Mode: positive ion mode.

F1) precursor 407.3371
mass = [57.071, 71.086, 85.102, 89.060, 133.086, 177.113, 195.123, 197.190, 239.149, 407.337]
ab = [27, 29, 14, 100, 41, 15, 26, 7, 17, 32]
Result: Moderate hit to Laureth-5, CCCCCCCCCCCCOCCOCCOCCOCCOCCO; C22H46O6 as [M+H]+. The formula is firmer than the structure. The spectrum does not place double bonds or branches. RT 22.8 min.
Peaks:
  m/z 57.071 C4H9+
  m/z 71.086 C5H11+
  m/z 85.102 C6H13+
  m/z 195.123 C8H19O5+
  m/z 239.149 C10H23O6+
  m/z 407.337 C22H47O6+ precursor

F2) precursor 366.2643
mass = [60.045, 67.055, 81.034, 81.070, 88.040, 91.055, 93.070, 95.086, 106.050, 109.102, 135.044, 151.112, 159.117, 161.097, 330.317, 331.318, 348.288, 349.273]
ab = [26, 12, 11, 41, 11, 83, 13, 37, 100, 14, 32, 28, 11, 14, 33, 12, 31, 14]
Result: Likely formula C21H35NO4 ([M+H]+, ion C21H36NO4+). RT 22.8 min.
Peaks:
  m/z 60.045 C2H6NO+
  m/z 67.055 C5H7+
  m/z 81.034 C5H5O+
  m/z 81.070 C6H9+
  m/z 88.040 C3H6NO2+
  m/z 91.055 C7H7+
  m/z 93.070 C7H9+
  m/z 95.086 C7H11+
  m/z 106.050 C3H8NO3+
  m/z 109.102 C8H13+
  m/z 135.044 C8H7O2+
  m/z 151.112 C10H15O+
  m/z 159.117 C12H15+
  m/z 161.097 C11H13O+

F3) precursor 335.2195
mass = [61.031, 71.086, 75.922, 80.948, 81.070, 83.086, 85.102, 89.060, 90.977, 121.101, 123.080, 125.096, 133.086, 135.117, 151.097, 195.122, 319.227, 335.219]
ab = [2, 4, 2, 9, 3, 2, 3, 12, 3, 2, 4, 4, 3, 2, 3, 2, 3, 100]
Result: The ion is C18H32NaO4+. This ion alone may not settle the call. RT 22.9 min.
Peaks:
  m/z 71.086 C5H11+
  m/z 81.070 C6H9+
  m/z 83.086 C6H11+
  m/z 85.102 C6H13+
  m/z 121.101 C9H13+
  m/z 123.080 C8H11O+
  m/z 125.096 C8H13O+
  m/z 135.117 C10H15+
  m/z 151.097 C6H15O4+
  m/z 335.219 C18H32NaO4+ precursor

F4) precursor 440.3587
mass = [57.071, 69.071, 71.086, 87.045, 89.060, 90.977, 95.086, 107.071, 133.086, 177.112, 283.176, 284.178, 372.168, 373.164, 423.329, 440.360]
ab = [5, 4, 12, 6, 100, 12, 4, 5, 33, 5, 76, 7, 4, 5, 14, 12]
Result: Likely formula C22H46O7 ([M+NH4]+, ion C22H50NO7+). Likely class: Organooxygen compounds. RT 22.8 min.
Possible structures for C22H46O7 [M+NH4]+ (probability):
  CCCCCCCCCCOCCOCCOCCOCCOCCOCCO, p=0.42
  CCCCCCCCC(C)OCCOCCOCCOCCOCCOCCO (in silico), p=0.05
  CCCCCC(CCC)COCCOCCOCCOCCOCCOCCO, p=0.05
  other, p=0.48
Peaks:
  m/z 57.071 C4H9+
  m/z 69.071 C5H9+
  m/z 71.086 C5H11+
  m/z 87.045 C4H7O2+
  m/z 89.060 C4H9O2+
  m/z 95.086 C7H11+
  m/z 107.071 C4H11O3+
  m/z 133.086 C6H13O3+
  m/z 177.112 C8H17O4+
  m/z 283.176 C12H27O7+
  m/z 440.360 C22H50NO7+ precursor

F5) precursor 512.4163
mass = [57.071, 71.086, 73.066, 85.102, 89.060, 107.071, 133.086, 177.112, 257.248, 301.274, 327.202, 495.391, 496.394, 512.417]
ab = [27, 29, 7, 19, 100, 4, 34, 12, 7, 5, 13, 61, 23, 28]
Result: The ion is C26H58NO8+. RT 22.9 min.
Peaks:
  m/z 57.071 C4H9+
  m/z 71.086 C5H11+
  m/z 73.066 C4H9O+
  m/z 85.102 C6H13+
  m/z 89.060 C4H9O2+
  m/z 107.071 C4H11O3+
  m/z 133.086 C6H13O3+
  m/z 177.112 C8H17O4+
  m/z 257.248 C16H33O2+
  m/z 327.202 C14H31O8+
  m/z 495.391 C26H55O8+ (loss of NH3)
  m/z 512.417 C26H58NO8+ precursor

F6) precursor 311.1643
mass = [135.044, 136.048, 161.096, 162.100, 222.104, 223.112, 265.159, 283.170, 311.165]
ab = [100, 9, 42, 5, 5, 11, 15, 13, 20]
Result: [M+H]+ of C20H22O3: Avobenzone, COc1ccc(C(=O)CC(=O)c2ccc(C(C)(C)C)cc2)cc1. RT 22.9 min.
Possible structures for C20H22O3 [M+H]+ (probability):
  Avobenzone, COc1ccc(C(=O)CC(=O)c2ccc(C(C)(C)C)cc2)cc1, p=0.90
  other, p=0.10
Peaks:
  m/z 135.044 C8H7O2+ methylenedioxybenzyl or methoxybenzoyl
  m/z 161.096 C11H13O+ (*C(=O)c1ccc(C(C)(C)C)cc1)
  m/z 223.112 C16H15O+ (loss of C4H8O2)
  m/z 265.159 C19H21O+ (loss of CH2O2)
  m/z 283.170 C19H23O2+ (loss of CO)
  m/z 311.165 C20H23O3+ precursor

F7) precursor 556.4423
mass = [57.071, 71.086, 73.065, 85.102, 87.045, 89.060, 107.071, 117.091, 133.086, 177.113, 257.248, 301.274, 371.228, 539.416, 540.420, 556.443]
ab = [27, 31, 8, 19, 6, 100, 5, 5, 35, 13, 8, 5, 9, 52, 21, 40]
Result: The ion is C28H62NO9+. RT 22.9 min.
Peaks:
  m/z 57.071 C4H9+
  m/z 71.086 C5H11+
  m/z 73.065 C4H9O+
  m/z 85.102 C6H13+
  m/z 87.045 C4H7O2+
  m/z 89.060 C4H9O2+
  m/z 107.071 C4H11O3+
  m/z 117.091 C6H13O2+
  m/z 133.086 C6H13O3+
  m/z 177.113 C8H17O4+
  m/z 257.248 C16H33O2+
  m/z 301.274 C18H37O3+
  m/z 371.228 C16H35O9+
  m/z 539.416 C28H59O9+ (loss of NH3)
  m/z 556.443 C28H62NO9+ precursor

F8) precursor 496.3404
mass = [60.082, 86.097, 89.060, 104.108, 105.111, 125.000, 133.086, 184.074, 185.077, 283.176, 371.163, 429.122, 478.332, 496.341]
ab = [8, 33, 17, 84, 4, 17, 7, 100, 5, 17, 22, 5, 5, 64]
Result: Lipid: LPC 16:0 (C24H50NO7P, [M+H]+). RT 22.8 min.
Peaks:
  m/z 60.082 C3H10N+
  m/z 86.097 C5H12N+
  m/z 104.108 C5H14NO+
  m/z 125.000 C2H6O4P+
  m/z 184.074 C5H15NO4P+
  m/z 478.332 C24H49NO6P+ (loss of H2O)
  m/z 496.341 C24H51NO7P+ precursor

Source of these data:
Sample origin: Cyrtopodium glutiniferum
MS platform: Q Exactive Plus
Study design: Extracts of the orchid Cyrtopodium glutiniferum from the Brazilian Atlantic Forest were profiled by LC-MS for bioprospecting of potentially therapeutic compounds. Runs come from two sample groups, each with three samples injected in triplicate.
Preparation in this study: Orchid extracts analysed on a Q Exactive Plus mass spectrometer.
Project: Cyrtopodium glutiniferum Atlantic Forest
